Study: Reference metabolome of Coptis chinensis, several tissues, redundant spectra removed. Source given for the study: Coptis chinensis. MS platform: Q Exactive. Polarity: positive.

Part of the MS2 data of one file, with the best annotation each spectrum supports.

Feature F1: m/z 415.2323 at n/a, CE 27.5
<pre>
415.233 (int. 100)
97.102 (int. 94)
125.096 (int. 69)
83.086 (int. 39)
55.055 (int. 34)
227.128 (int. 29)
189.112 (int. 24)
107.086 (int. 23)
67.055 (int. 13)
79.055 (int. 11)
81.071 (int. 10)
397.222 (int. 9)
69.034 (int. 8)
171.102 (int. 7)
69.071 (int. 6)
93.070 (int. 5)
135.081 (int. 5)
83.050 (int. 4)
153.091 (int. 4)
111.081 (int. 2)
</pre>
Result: Ion formula C21H35O8+; adduct and structure open. (p = 0.94).
Peak formulas, by exact mass: 55.055 C4H7+ | 67.055 C5H7+ | 69.034 C4H5O+ | 69.071 C5H9+ | 79.055 C6H7+ | 81.071 C6H9+ | 83.050 C5H7O+ | 83.086 C6H11+ | 93.070 C7H9+ | 97.102 C7H13+ | 107.086 C8H11+ | 125.096 C8H13O+ | 135.081 C9H11O+ | 153.091 C9H13O2+ | 171.102 C9H15O3+ | 189.112 C9H17O4+ | 227.128 C12H19O4+ | 397.222 C21H33O7+ | 415.233 precursor

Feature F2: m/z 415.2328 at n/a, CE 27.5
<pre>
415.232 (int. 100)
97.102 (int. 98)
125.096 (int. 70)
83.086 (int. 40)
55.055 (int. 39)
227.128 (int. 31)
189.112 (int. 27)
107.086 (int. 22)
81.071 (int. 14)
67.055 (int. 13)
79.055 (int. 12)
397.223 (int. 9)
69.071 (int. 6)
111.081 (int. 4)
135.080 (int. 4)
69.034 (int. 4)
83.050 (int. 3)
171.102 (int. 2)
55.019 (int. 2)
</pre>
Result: Ion formula C21H35O8+; adduct and structure open. (p = 0.94).
Peak formulas, by exact mass: 55.055 C4H7+ | 67.055 C5H7+ | 69.071 C5H9+ | 79.055 C6H7+ | 81.071 C6H9+ | 83.086 C6H11+ | 97.102 C7H13+ | 107.086 C8H11+ | 111.081 C7H11O+ | 125.096 C8H13O+ | 135.080 C9H11O+ | 189.112 C9H17O4+ | 227.128 C12H19O4+ | 397.223 C21H33O7+ | 415.232 precursor

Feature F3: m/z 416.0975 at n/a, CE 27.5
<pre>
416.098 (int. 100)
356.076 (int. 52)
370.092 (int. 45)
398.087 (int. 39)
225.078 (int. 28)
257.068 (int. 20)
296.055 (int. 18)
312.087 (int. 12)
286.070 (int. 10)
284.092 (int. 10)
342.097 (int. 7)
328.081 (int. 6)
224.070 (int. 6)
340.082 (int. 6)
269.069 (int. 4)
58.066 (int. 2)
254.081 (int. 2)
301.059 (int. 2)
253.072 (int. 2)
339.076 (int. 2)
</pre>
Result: Ion formula C20H18NO9+; adduct and structure open. (p = 0.95).
Peak formulas, by exact mass: 58.066 C3H8N+ | 224.070 C14H10NO2+ | 225.078 C14H11NO2+• | 257.068 C14H11NO4+• | 284.092 C16H14NO4+ | 286.070 C15H12NO5+ | 296.055 C16H10NO5+ | 312.087 C17H14NO5+ | 328.081 C17H14NO6+ | 340.082 C18H14NO6+ | 342.097 C18H16NO6+ | 356.076 C18H14NO7+ | 370.092 C19H16NO7+ | 398.087 C20H16NO8+ | 416.098 precursor

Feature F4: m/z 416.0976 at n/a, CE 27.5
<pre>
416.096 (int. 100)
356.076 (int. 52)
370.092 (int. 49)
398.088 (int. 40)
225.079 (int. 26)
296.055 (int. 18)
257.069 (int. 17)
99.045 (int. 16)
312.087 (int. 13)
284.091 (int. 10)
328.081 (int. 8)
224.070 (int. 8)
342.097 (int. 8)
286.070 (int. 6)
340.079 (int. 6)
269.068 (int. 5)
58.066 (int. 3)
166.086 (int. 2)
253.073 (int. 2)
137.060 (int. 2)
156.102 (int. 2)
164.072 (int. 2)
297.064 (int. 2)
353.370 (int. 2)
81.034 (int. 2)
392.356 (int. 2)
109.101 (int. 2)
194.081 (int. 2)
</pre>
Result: Ion formula C20H18NO9+; adduct and structure open. (p = 0.95).
Peak formulas, by exact mass: 58.066 C3H8N+ | 99.045 C5H7O2+ | 224.070 C14H10NO2+ | 225.079 C14H11NO2+• | 257.069 C14H11NO4+• | 269.068 C15H11NO4+• | 286.070 C15H12NO5+ | 296.055 C16H10NO5+ | 312.087 C17H14NO5+ | 328.081 C17H14NO6+ | 342.097 C18H16NO6+ | 356.076 C18H14NO7+ | 370.092 C19H16NO7+ | 398.088 C20H16NO8+ | 416.096 precursor

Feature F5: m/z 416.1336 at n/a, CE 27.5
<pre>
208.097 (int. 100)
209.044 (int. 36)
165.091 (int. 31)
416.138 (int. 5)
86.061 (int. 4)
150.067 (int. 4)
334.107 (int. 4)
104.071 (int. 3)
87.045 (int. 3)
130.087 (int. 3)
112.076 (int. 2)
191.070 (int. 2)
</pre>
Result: Formula only (level 4): ion C21H22NO8+; adduct uncertain.
Peak formulas, by exact mass: 86.061 C4H8NO+ | 165.091 C10H13O2+ | 208.097 C11H14NO3+ | 209.044 C10H9O5+ | 416.138 precursor

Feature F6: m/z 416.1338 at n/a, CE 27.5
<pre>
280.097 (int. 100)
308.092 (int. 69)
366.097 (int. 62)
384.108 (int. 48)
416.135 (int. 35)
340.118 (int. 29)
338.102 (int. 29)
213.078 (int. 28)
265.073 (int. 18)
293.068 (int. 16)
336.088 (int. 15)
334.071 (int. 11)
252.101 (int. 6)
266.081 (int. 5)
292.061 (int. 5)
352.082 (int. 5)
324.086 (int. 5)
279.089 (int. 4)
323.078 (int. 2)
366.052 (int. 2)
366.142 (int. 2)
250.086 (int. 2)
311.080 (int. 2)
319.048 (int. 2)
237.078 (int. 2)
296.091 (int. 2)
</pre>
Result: Ion formula C21H22NO8+; adduct and structure open. (p = 0.98).
Peak formulas, by exact mass: 213.078 C13H11NO2+• | 252.101 C16H14NO2+ | 265.073 C16H11NO3+• | 266.081 C16H12NO3+ | 280.097 C17H14NO3+ | 293.068 C17H11NO4+• | 308.092 C18H14NO4+ | 324.086 C18H14NO5+ | 334.071 C19H12NO5+ | 336.088 C19H14NO5+ | 338.102 C19H16NO5+ | 340.118 C19H18NO5+ | 352.082 C19H14NO6+ | 366.097 C20H16NO6+ | 384.108 C20H18NO7+ | 416.135 precursor

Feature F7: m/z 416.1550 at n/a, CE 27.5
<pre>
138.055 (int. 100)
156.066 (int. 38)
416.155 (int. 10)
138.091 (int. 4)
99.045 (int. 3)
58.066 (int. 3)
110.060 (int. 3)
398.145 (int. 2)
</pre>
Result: Tentative composition C18H26NO10+. (p = 0.52).
Peak formulas, by exact mass: 138.055 C7H8NO2+ | 138.091 C8H12NO+ | 156.066 C7H10NO3+ | 416.155 precursor

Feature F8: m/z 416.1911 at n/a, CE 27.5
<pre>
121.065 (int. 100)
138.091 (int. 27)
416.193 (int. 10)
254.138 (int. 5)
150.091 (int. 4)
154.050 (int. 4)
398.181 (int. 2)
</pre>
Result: Level 4: C19H30NO9+.
Peak formulas, by exact mass: 121.065 C8H9O+ | 138.091 C8H12NO+ | 150.091 C9H12NO+ | 154.050 C7H8NO3+ | 254.138 C13H20NO4+ | 416.193 precursor

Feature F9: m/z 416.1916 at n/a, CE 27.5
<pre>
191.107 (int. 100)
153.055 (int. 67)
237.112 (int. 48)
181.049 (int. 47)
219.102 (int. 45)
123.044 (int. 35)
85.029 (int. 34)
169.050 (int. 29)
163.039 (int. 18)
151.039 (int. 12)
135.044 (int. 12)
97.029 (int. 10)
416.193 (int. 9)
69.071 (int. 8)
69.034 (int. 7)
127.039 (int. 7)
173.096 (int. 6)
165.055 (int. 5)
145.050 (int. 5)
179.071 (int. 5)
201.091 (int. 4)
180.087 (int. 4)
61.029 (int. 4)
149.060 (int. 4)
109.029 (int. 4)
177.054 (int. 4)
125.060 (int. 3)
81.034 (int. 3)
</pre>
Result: Ion C19H30NO9+, likely [M+NH4]+ of C19H26O9; structure open. Likely class: Organooxygen compounds. (p = 0.99).
Peak formulas, by exact mass: 61.029 C2H5O2+ | 69.034 C4H5O+ | 69.071 C5H9+ | 85.029 C4H5O2+ | 97.029 C5H5O2+ | 123.044 C7H7O2+ | 127.039 C6H7O3+ | 135.044 C8H7O2+ | 145.050 C6H9O4+ | 149.060 C9H9O2+ | 151.039 C8H7O3+ | 153.055 C8H9O3+ | 163.039 C9H7O3+ | 165.055 C9H9O3+ | 169.050 C8H9O4+ | 173.096 C12H13O+ | 179.071 C10H11O3+ | 180.087 C6H14NO5+ | 181.049 C9H9O4+ | 191.107 C12H15O2+ | 201.091 C13H13O2+ | 219.102 C13H15O3+ | 237.112 C13H17O4+ | 416.193 precursor

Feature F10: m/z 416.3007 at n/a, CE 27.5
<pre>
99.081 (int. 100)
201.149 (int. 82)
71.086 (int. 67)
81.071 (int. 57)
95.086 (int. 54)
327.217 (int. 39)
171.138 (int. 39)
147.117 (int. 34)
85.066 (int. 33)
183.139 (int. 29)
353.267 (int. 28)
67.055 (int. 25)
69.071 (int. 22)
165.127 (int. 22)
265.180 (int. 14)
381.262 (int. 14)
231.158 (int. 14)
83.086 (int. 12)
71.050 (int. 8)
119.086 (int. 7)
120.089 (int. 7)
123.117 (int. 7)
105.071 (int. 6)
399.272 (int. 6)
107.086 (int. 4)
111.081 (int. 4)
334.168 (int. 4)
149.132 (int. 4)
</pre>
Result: Ion formula C22H42NO6+; adduct and structure open. (p = 0.97).
Peak formulas, by exact mass: 67.055 C5H7+ | 69.071 C5H9+ | 71.050 C4H7O+ | 71.086 C5H11+ | 81.071 C6H9+ | 83.086 C6H11+ | 85.066 C5H9O+ | 95.086 C7H11+ | 99.081 C6H11O+ | 105.071 C8H9+ | 107.086 C8H11+ | 111.081 C7H11O+ | 119.086 C9H11+ | 123.117 C9H15+ | 147.117 C11H15+ | 149.132 C11H17+ | 165.127 C11H17O+ | 171.138 C10H19O2+ | 183.139 C11H19O2+ | 201.149 C11H21O3+ | 327.217 C18H31O5+ | 381.262 C22H37O5+

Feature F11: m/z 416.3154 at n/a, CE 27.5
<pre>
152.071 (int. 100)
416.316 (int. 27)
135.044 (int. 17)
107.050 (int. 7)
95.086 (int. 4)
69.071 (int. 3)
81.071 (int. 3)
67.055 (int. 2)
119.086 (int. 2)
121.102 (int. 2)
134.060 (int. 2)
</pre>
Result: Ion formula C26H42NO3+; adduct and structure open. Likely class: Phenols. (p = 0.99).
Peak formulas, by exact mass: 107.050 C7H7O+ | 135.044 C8H7O2+ | 152.071 C8H10NO2+ | 416.316 precursor

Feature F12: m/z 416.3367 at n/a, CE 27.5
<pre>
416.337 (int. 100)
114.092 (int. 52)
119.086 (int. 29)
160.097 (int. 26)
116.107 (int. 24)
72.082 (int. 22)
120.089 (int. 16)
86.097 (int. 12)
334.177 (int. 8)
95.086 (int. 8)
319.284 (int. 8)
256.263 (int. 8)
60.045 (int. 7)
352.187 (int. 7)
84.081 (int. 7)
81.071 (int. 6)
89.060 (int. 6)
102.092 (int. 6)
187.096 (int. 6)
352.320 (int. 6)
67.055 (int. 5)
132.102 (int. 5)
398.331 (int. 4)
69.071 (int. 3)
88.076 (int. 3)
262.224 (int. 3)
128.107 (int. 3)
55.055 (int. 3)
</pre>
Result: Ion C23H46NO5+, likely [M+H]+ of C23H45NO5; structure open. (p = 0.85).
Peak formulas, by exact mass: 55.055 C4H7+ | 60.045 C2H6NO+ | 67.055 C5H7+ | 69.071 C5H9+ | 72.082 C4H10N+ | 81.071 C6H9+ | 84.081 C5H10N+ | 86.097 C5H12N+ | 88.076 C4H10NO+ | 95.086 C7H11+ | 102.092 C5H12NO+ | 114.092 C6H12NO+ | 116.107 C6H14NO+ | 119.086 C9H11+ | 128.107 C7H14NO+ | 132.102 C6H14NO2+ | 160.097 C7H14NO3+ | 187.096 C9H15O4+ | 256.263 C16H34NO+ | 319.284 C18H39O4+ | 352.320 C22H42NO2+ | 416.337 precursor

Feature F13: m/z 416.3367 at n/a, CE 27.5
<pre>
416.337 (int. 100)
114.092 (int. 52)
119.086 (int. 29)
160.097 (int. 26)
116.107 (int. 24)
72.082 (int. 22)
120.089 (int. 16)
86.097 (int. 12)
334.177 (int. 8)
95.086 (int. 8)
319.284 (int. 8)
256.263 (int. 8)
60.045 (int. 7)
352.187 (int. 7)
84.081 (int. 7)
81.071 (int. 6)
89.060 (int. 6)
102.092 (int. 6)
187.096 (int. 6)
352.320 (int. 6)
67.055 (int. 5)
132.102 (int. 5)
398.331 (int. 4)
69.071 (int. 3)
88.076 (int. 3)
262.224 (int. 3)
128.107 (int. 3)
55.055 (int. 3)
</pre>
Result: Ion C23H46NO5+, likely [M+H]+ of C23H45NO5; structure open. (p = 0.85).
Peak formulas, by exact mass: 55.055 C4H7+ | 60.045 C2H6NO+ | 67.055 C5H7+ | 69.071 C5H9+ | 72.082 C4H10N+ | 81.071 C6H9+ | 84.081 C5H10N+ | 86.097 C5H12N+ | 88.076 C4H10NO+ | 95.086 C7H11+ | 102.092 C5H12NO+ | 114.092 C6H12NO+ | 116.107 C6H14NO+ | 119.086 C9H11+ | 128.107 C7H14NO+ | 132.102 C6H14NO2+ | 160.097 C7H14NO3+ | 187.096 C9H15O4+ | 256.263 C16H34NO+ | 319.284 C18H39O4+ | 352.320 C22H42NO2+ | 416.337 precursor

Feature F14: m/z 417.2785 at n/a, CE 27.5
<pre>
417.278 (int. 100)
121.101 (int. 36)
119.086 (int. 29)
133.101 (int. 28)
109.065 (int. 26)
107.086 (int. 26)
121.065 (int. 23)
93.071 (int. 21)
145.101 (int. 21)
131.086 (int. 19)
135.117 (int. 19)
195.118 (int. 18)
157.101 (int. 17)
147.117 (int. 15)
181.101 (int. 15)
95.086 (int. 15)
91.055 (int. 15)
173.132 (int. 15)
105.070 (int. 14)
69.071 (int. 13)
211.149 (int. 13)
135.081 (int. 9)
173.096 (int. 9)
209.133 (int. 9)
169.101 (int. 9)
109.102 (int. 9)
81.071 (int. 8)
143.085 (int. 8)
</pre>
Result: Tentative composition C29H37O2+. (p = 0.77).
Peak formulas, by exact mass: 69.071 C5H9+ | 81.071 C6H9+ | 91.055 C7H7+ | 93.071 C7H9+ | 95.086 C7H11+ | 105.070 C8H9+ | 107.086 C8H11+ | 109.065 C7H9O+ | 109.102 C8H13+ | 119.086 C9H11+ | 121.065 C8H9O+ | 121.101 C9H13+ | 131.086 C10H11+ | 133.101 C10H13+ | 135.081 C9H11O+ | 135.117 C10H15+ | 143.085 C11H11+ | 145.101 C11H13+ | 147.117 C11H15+ | 157.101 C12H13+ | 169.101 C13H13+ | 173.096 C12H13O+ | 173.132 C13H17+ | 181.101 C14H13+ | 195.118 C15H15+ | 209.133 C16H17+ | 211.149 C16H19+ | 417.278 precursor

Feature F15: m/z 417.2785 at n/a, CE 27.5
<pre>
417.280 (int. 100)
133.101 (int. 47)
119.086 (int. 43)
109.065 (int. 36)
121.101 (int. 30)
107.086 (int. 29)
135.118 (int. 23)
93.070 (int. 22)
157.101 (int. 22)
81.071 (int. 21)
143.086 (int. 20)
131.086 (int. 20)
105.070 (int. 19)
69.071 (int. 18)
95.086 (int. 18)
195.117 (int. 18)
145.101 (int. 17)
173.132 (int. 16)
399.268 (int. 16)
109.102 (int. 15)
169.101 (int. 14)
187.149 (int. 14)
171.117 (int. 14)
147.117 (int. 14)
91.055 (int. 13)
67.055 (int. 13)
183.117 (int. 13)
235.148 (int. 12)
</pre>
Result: Tentative composition C29H37O2+. (p = 0.77).
Peak formulas, by exact mass: 67.055 C5H7+ | 69.071 C5H9+ | 81.071 C6H9+ | 91.055 C7H7+ | 93.070 C7H9+ | 95.086 C7H11+ | 105.070 C8H9+ | 107.086 C8H11+ | 109.065 C7H9O+ | 109.102 C8H13+ | 119.086 C9H11+ | 121.101 C9H13+ | 131.086 C10H11+ | 133.101 C10H13+ | 135.118 C10H15+ | 143.086 C11H11+ | 145.101 C11H13+ | 147.117 C11H15+ | 157.101 C12H13+ | 169.101 C13H13+ | 171.117 C13H15+ | 173.132 C13H17+ | 183.117 C14H15+ | 187.149 C14H19+ | 195.117 C15H15+ | 235.148 C18H19+ | 399.268 C29H35O+ | 417.280 precursor

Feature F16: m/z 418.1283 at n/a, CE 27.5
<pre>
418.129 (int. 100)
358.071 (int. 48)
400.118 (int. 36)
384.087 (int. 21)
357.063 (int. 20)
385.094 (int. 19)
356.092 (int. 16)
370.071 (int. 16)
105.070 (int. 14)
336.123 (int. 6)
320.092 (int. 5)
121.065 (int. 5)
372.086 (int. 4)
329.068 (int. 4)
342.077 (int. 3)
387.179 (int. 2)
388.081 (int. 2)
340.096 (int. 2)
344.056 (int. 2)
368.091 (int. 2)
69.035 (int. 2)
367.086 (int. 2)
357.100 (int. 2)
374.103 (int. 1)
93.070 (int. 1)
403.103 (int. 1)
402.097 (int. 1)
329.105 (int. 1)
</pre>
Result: Ion formula C24H20NO6+; adduct and structure open. (p = 0.97).
Peak formulas, by exact mass: 69.035 C4H5O+ | 105.070 C8H9+ | 121.065 C8H9O+ | 320.092 C19H14NO4+ | 336.123 C20H18NO4+ | 340.096 C22H14NO3+ | 342.077 C21H12NO4+ | 356.092 C22H14NO4+ | 357.063 C21H11NO5+• | 358.071 C21H12NO5+ | 368.091 C23H14NO4+ | 370.071 C22H12NO5+ | 372.086 C22H14NO5+ | 384.087 C23H14NO5+ | 385.094 C23H15NO5+• | 388.081 C22H14NO6+ | 400.118 C24H18NO5+ | 418.129 precursor

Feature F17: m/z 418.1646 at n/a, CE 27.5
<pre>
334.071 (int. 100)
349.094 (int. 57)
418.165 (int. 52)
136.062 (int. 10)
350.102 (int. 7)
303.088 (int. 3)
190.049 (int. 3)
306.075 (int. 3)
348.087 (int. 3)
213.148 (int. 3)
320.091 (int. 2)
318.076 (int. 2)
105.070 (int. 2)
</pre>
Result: Tentative composition C25H24NO5+. (p = 0.58).
Peak formulas, by exact mass: 334.071 C19H12NO5+ | 349.094 C20H15NO5+• | 350.102 C20H16NO5+ | 418.165 precursor

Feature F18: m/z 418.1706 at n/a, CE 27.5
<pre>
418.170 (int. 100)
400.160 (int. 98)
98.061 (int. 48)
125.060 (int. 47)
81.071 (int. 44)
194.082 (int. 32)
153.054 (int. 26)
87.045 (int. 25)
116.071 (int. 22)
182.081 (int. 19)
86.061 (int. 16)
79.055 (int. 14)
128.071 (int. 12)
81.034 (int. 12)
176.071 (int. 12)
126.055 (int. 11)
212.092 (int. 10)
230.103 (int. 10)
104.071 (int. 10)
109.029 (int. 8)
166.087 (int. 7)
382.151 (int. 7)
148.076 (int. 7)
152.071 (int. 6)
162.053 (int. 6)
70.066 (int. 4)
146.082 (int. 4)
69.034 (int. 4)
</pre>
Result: Ion formula C18H28NO10+; adduct and structure open. (p = 0.96).
Peak formulas, by exact mass: 79.055 C6H7+ | 81.034 C5H5O+ | 81.071 C6H9+ | 86.061 C4H8NO+ | 87.045 C4H7O2+ | 98.061 C5H8NO+ | 104.071 C4H10NO2+ | 109.029 C6H5O2+ | 116.071 C5H10NO2+ | 125.060 C7H9O2+ | 126.055 C6H8NO2+ | 128.071 C6H10NO2+ | 148.076 C9H10NO+ | 152.071 C8H10NO2+ | 153.054 C8H9O3+ | 166.087 C9H12NO2+ | 176.071 C10H10NO2+ | 182.081 C9H12NO3+ | 194.082 C10H12NO3+ | 212.092 C10H14NO4+ | 230.103 C10H16NO5+ | 382.151 C18H24NO8+ | 400.160 C18H26NO9+ | 418.170 precursor

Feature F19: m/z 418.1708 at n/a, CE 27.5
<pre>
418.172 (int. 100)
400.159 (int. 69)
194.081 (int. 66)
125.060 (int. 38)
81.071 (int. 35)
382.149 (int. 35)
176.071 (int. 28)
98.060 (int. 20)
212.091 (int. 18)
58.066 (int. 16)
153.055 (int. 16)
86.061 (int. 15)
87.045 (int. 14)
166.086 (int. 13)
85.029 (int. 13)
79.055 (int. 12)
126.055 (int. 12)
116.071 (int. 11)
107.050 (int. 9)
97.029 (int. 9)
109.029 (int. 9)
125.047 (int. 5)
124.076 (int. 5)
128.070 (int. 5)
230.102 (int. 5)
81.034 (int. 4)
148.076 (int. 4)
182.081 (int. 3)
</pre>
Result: Ion formula C18H28NO10+; adduct and structure open. (p = 0.96).
Peak formulas, by exact mass: 58.066 C3H8N+ | 79.055 C6H7+ | 81.034 C5H5O+ | 81.071 C6H9+ | 85.029 C4H5O2+ | 86.061 C4H8NO+ | 87.045 C4H7O2+ | 97.029 C5H5O2+ | 98.060 C5H8NO+ | 107.050 C7H7O+ | 109.029 C6H5O2+ | 116.071 C5H10NO2+ | 124.076 C7H10NO+ | 125.060 C7H9O2+ | 126.055 C6H8NO2+ | 128.070 C6H10NO2+ | 148.076 C9H10NO+ | 153.055 C8H9O3+ | 166.086 C9H12NO2+ | 176.071 C10H10NO2+ | 182.081 C9H12NO3+ | 194.081 C10H12NO3+ | 212.091 C10H14NO4+ | 230.102 C10H16NO5+ | 382.149 C18H24NO8+ | 400.159 C18H26NO9+ | 418.172 precursor

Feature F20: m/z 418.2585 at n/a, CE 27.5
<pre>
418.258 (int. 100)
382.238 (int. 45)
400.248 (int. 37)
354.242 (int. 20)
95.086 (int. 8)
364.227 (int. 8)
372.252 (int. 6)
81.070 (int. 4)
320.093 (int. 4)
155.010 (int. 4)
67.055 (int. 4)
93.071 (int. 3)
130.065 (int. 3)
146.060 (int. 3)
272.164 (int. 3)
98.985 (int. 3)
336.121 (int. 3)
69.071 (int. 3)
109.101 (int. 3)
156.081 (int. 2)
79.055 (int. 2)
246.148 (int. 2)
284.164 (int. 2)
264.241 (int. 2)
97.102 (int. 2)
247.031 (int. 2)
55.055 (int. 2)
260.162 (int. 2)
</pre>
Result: Ion C24H36NO5+, likely [M+H]+ of C24H35NO5; structure open. (p = 0.82).
Peak formulas, by exact mass: 55.055 C4H7+ | 67.055 C5H7+ | 69.071 C5H9+ | 79.055 C6H7+ | 81.070 C6H9+ | 93.071 C7H9+ | 95.086 C7H11+ | 97.102 C7H13+ | 109.101 C8H13+ | 130.065 C9H8N+ | 146.060 C9H8NO+ | 156.081 C11H10N+ | 272.164 C17H22NO2+ | 284.164 C18H22NO2+ | 354.242 C23H32NO2+ | 364.227 C24H30NO2+ | 382.238 C24H32NO3+ | 400.248 C24H34NO4+ | 418.258 precursor

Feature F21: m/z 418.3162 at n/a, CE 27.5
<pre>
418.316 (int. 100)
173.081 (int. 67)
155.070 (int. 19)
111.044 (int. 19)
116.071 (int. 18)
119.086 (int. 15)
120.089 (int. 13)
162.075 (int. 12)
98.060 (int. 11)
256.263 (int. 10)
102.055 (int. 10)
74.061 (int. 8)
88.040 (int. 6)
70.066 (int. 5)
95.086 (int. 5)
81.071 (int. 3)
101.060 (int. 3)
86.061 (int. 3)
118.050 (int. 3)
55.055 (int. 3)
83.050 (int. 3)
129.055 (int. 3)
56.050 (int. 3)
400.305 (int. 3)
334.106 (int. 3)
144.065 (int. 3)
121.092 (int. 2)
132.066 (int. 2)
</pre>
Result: Tentative composition C22H44NO6+. (p = 0.63).
Peak formulas, by exact mass: 55.055 C4H7+ | 56.050 C3H6N+ | 70.066 C4H8N+ | 74.061 C3H8NO+ | 81.071 C6H9+ | 83.050 C5H7O+ | 86.061 C4H8NO+ | 88.040 C3H6NO2+ | 95.086 C7H11+ | 98.060 C5H8NO+ | 101.060 C5H9O2+ | 102.055 C4H8NO2+ | 111.044 C6H7O2+ | 116.071 C5H10NO2+ | 118.050 C4H8NO3+ | 119.086 C9H11+ | 129.055 C6H9O3+ | 155.070 C8H11O3+ | 162.075 C6H12NO4+ | 173.081 C8H13O4+ | 256.263 C16H34NO+ | 400.305 C22H42NO5+ | 418.316 precursor

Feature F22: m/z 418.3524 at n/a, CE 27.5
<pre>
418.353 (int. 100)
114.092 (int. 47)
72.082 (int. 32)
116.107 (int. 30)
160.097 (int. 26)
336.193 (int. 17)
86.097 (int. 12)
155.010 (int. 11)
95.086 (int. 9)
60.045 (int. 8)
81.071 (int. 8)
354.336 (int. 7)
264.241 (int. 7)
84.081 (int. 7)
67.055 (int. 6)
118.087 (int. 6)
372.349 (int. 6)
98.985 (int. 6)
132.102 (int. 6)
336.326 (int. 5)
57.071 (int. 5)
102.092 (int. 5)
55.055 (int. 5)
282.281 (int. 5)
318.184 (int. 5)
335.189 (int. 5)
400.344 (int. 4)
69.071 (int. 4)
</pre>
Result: Ion C23H48NO5+, likely [M+H]+ of C23H47NO5; structure open. (p = 0.99).
Peak formulas, by exact mass: 55.055 C4H7+ | 57.071 C4H9+ | 60.045 C2H6NO+ | 67.055 C5H7+ | 69.071 C5H9+ | 72.082 C4H10N+ | 81.071 C6H9+ | 84.081 C5H10N+ | 86.097 C5H12N+ | 95.086 C7H11+ | 102.092 C5H12NO+ | 114.092 C6H12NO+ | 116.107 C6H14NO+ | 118.087 C5H12NO2+ | 132.102 C6H14NO2+ | 160.097 C7H14NO3+ | 282.281 C18H36NO+ | 336.326 C22H42NO+ | 354.336 C22H44NO2+ | 372.349 C22H46NO3+ | 400.344 C23H46NO4+ | 418.353 precursor
Possible structures for C23H47NO5 [M+H]+ (probability): CCCCCCCCCCCCCCC(O)C(O)C(CO)NC(C(=O)O)C(C)C (in silico) (14%) | not listed (86%)
